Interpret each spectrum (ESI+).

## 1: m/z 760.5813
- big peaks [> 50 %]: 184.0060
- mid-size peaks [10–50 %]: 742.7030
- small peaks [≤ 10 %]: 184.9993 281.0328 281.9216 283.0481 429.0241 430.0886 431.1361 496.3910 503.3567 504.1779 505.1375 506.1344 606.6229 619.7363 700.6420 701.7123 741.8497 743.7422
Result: Ion formula C42H83NO8P+; adduct and structure open. Likely class: Glycerophospholipids. (p = 0.93). Observed at 5047 s.

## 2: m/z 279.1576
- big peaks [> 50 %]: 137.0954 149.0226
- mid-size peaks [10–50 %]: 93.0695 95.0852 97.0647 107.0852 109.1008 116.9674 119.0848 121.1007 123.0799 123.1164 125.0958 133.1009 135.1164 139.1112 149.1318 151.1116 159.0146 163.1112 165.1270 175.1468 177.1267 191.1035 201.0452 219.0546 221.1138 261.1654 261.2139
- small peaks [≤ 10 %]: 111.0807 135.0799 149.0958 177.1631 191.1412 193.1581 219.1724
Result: Ion formula C16H23O4+; adduct and structure open. (p = 1.00). Observed at 4915 s.
Peak assignments: m/z 93.0695 C7H9+; m/z 95.0852 C7H11+; m/z 97.0647 C6H9O+; m/z 107.0852 C8H11+; m/z 109.1008 C8H13+; m/z 111.0807 C7H11O+; m/z 119.0848 C9H11+; m/z 121.1007 C9H13+; m/z 123.0799 C8H11O+; m/z 123.1164 C9H15+; m/z 125.0958 C8H13O+; m/z 133.1009 C10H13+; m/z 135.0799 C9H11O+; m/z 135.1164 C10H15+; m/z 137.0954 C9H13O+; m/z 139.1112 C9H15O+; m/z 149.0226 C8H5O3+; m/z 149.0958 C10H13O+; m/z 149.1318 C11H17+; m/z 151.1116 C10H15O+; m/z 163.1112 C11H15O+; m/z 165.1270 C11H17O+; m/z 175.1468 C13H19+; m/z 177.1267 C12H17O+; m/z 177.1631 C13H21+; m/z 193.1581 C13H21O+ (loss of C3H2O3)

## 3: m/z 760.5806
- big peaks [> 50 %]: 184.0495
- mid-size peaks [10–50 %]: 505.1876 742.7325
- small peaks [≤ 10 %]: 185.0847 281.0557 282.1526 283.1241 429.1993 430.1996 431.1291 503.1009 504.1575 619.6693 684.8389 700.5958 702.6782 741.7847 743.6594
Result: Ion formula C42H83NO8P+; adduct and structure open. Likely class: Glycerophospholipids. (p = 0.90). Observed at 4924 s.
Peak assignments: m/z 281.0557 C13H14O5P+

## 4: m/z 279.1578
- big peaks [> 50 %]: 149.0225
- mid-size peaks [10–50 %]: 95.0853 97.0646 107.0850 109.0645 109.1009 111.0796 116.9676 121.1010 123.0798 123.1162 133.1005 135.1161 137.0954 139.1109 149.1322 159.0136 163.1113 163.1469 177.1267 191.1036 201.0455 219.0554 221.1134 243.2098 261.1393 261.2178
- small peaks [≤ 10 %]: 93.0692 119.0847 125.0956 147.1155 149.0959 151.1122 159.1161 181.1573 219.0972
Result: Ion formula C16H23O4+; adduct and structure open. (p = 1.00). Observed at 5225 s.
Peak assignments: m/z 93.0692 C7H9+; m/z 95.0853 C7H11+; m/z 97.0646 C6H9O+; m/z 107.0850 C8H11+; m/z 109.0645 C7H9O+; m/z 109.1009 C8H13+; m/z 111.0796 C7H11O+; m/z 119.0847 C9H11+; m/z 121.1010 C9H13+; m/z 123.0798 C8H11O+; m/z 123.1162 C9H15+; m/z 125.0956 C8H13O+; m/z 133.1005 C10H13+; m/z 135.1161 C10H15+; m/z 137.0954 C9H13O+; m/z 139.1109 C9H15O+; m/z 147.1155 C11H15+; m/z 149.0225 C8H5O3+; m/z 149.0959 C10H13O+; m/z 149.1322 C11H17+; m/z 159.1161 C12H15+; m/z 163.1113 C11H15O+; m/z 163.1469 C12H19+; m/z 177.1267 C12H17O+; m/z 181.1573 C12H21O+ (loss of C4H2O3)

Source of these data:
Organism or sample type: Mus musculus
MS platform: LTQ Orbitrap Velos Pro
Sample: time: 7 days; method: lipidomics LC-MS/MS positive mode, LTQ Orbitrap Velos Pro; material: lung
Data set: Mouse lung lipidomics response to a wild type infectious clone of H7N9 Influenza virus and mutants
